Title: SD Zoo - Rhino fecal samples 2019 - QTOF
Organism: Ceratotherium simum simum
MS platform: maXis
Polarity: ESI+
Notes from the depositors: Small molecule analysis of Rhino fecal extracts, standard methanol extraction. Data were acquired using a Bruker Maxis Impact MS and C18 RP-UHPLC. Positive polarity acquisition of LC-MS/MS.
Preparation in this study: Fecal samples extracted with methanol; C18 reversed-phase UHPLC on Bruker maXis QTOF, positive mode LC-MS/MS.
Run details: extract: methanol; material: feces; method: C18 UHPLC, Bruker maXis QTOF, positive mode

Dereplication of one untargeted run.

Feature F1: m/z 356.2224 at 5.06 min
strong (>30%): 121.065 [C8H9O+] 356.222 [precursor]
medium (5-30%): 84.082 97.066 [C6H9O+] 109.064 [C7H9O+] 122.069 123.043 123.077 135.081 [C9H11O+] 139.007 181.083 199.110 285.152 307.170 [C21H23O2+ loss of CH7NO]
weak (<5%): 91.055 [C7H7+] 95.086 [C7H11+] 137.051 286.148
Result: Ion formula C22H30NO3+; adduct and structure open. Confidence 1.00.

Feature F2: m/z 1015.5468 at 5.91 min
strong (>30%): 111.044 [C6H7O2+] 129.055 [C6H9O3+] 147.065 [C6H11O4+] 239.092 [C12H15O5+] 253.196 [C19H25+] 257.102 [C12H17O6+] 271.206 [C19H27O+] 293.124 [C12H21O8+] 397.309 415.322 [C27H43O3+] 577.372
medium (5-30%): 85.029 [C4H5O2+] 153.054 [C8H9O3+] 159.066 163.060 [C6H11O5+] 167.105 171.066 [C8H11O4+] 183.065 [C9H11O4+] 195.067 201.077 [C9H13O5+] 229.197 254.198 255.212 272.206 275.115 283.240 309.119 [C12H21O9+] 379.304 380.302 398.314 416.323 433.261 561.378 [C33H53O7+] 578.377 579.324 [C24H51O15+] 723.430
Result: C51H83O20+; most likely C51H82O20 as [M+H]+. No structure assigned. Likely class: Steroids and steroid derivatives. Confidence 0.83.

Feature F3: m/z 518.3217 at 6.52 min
strong (>30%): 104.106 459.249 [C21H41NaO7P+ loss of C3H9N]
medium (5-30%): 86.099 97.103 123.042 123.076 125.093 [C6H14NaO+] 139.073 [C6H12NaO2+] 146.981 [C2H5NaO4P+] 153.094 165.091 [C10H13O2+] 178.058 184.073 189.045 193.083 195.099 213.116 237.111 255.118 313.272 354.218 [C17H34NNaO3P+] 457.280 460.252 461.254 518.320 [precursor]
weak (<5%): 124.048 314.273
Result: [M+Na]+ of LPC 16:0, C24H50NO7P. Confidence 0.92.

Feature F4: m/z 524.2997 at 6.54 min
strong (>30%): 184.074 [C5H15NO4P+] 339.289 [C21H39O3+]
medium (5-30%): 98.983 [H4O4P+] 109.100 116.071 [C5H10NO2+] 123.039 135.119 155.011 [C3H8O5P+] 173.020 [C3H10O6P+] 185.077 265.251 313.273 [C19H37O3+] 340.296 352.287
weak (<5%): 81.072 83.087 88.040 97.103 111.082 123.081 [C8H11O+] 123.114 125.002 139.110 163.149 177.089 179.106 189.047 191.070 [C11H11O3+] 193.084 221.114 223.097 277.143 [C16H21O4+] 281.128 293.134 311.145 341.300
Result: [M+H]+ of LPS 18:1, C24H46NO9P. Confidence 0.94.

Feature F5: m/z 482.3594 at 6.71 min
strong (>30%): 313.274 [C19H37O3+]
medium (5-30%): 98.984 [H4O4P+] 104.107 [C5H14NO+] 125.000 [C2H6O4P+] 155.011 [C3H8O5P+] 173.019 184.073 [C5H15NO4P+] 314.278 339.291 [C21H39O3+] 482.361 [precursor]
weak (<5%): 71.084 81.067 86.097 95.088 109.101 [C8H13+] 111.117 123.080 137.058 147.116 149.133 181.086 223.093 237.109 239.233 247.061 257.249 295.156 308.296 480.340
Result: C24H53NO6P+; most likely C24H52NO6P as [M+H]+. No structure assigned. Likely class: Glycerophospholipids. Confidence 0.96.

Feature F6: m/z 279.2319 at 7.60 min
strong (>30%): 81.071 [C6H9+] 95.087 [C7H11+] 109.101 [C8H13+]
medium (5-30%): 67.056 79.056 83.082 93.071 [C7H9+] 105.069 [C8H9+] 107.085 [C8H11+] 123.116 [C9H15+] 137.128 183.090 188.081 189.094 190.100 191.106 195.090 196.100 202.078 202.101 203.085 203.111 204.112 208.102 209.091 210.101 211.123 215.074 216.098 223.087 224.107 230.098 231.106 231.116 233.118 245.116
Result: Ion formula C18H31O2+; adduct and structure open. Confidence 1.00.

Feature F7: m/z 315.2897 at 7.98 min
strong (>30%): 81.070 [C6H9+] 83.087 93.070 [C7H9+] 95.086 [C7H11+] 97.065 [C6H9O+] 97.102 [C7H13+] 107.086 [C8H11+] 109.101 [C8H13+] 111.081 [C7H11O+] 121.101 [C9H13+] 135.117 [C10H15+] 149.133 [C11H17+] 163.148 [C12H19+] 247.242 [C18H31+ loss of CH8O3]
medium (5-30%): 67.055 [C5H7+] 69.071 [C5H9+] 79.055 91.055 [C7H7+] 111.117 [C8H15+] 122.105 123.116 125.097 [C8H13O+] 136.120 137.133 [C10H17+] 139.113 [C9H15O+] 151.148 [C11H19+] 153.128 [C10H17O+] 167.144 177.165 181.081 181.161 191.179 195.173 205.196 248.245 265.253 [C18H33O+ loss of CH6O2]
Result: C19H39O3+; most likely C19H38O3 as [M+H]+. No structure assigned. Likely class: Fatty Acyls. Confidence 0.99.

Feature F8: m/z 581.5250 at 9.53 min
strong (>30%): 84.081 [C5H10N+] 130.086 [C6H12NO2+] 147.113 [C6H15N2O2+] 294.278 308.295 [C20H38NO+] 357.311 [C20H41N2O3+] 371.327 [C21H43N2O3+]
medium (5-30%): 123.041 123.082 [C8H11O+] 129.103 [C6H13N2O+] 181.084 193.084 195.100 197.079 209.076 221.113 223.092 237.108 237.144 239.094 251.127 [C14H19O4+] 253.141 265.103 267.121 279.120 293.139 295.153 309.299 321.168 323.148 329.155 335.178 358.317 365.177 372.329 581.531 [precursor]
Result: C35H69N2O4+; most likely C35H68N2O4 as [M+H]+. No structure assigned. Likely class: Carboxylic acids and derivatives. Confidence 0.97.
Candidates for C35H68N2O4 [M+H]+, with the chance of each: 0.08 CCCCCCCCCCCCCCC(=O)NCCCCC(NC(=O)CCCCCCCCCCCCC)C(=O)O (in silico); 0.07 CCCCCCCCCCCCCCC(=O)NC(CCCCNC(=O)CCCCCCCCCCCCC)C(=O)O (in silico); 0.85 something else

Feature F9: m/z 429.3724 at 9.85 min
strong (>30%): 165.091 [C10H13O2+]
medium (5-30%): 149.096 [C10H13O+] 163.112 [C11H15O+] 166.094 175.112 [C12H15O+] 177.090 [C11H13O2+] 191.107 [C12H15O2+] 205.122 [C13H17O2+] 219.137 [C14H19O2+] 429.374 [precursor]
weak (<5%): 95.086 107.085 109.102 111.045 121.101 123.041 135.079 137.097 139.075 159.116 161.096 164.116 173.134 178.095 179.106 181.084 187.110 189.129 201.128 [C14H17O+] 204.114 206.126 233.156 247.168 261.185 289.215 303.228
Result: Ion formula C29H49O2+; adduct and structure open. Likely class: Prenol lipids. Confidence 0.98.
Candidates for C29H48O2 [M+H]+, with the chance of each: 0.26 Cc1c(C)c2c(c(C)c1O)CCC(C)(C=CCC(C)CCCC(C)CCCC(C)C)O2; 0.74 something else
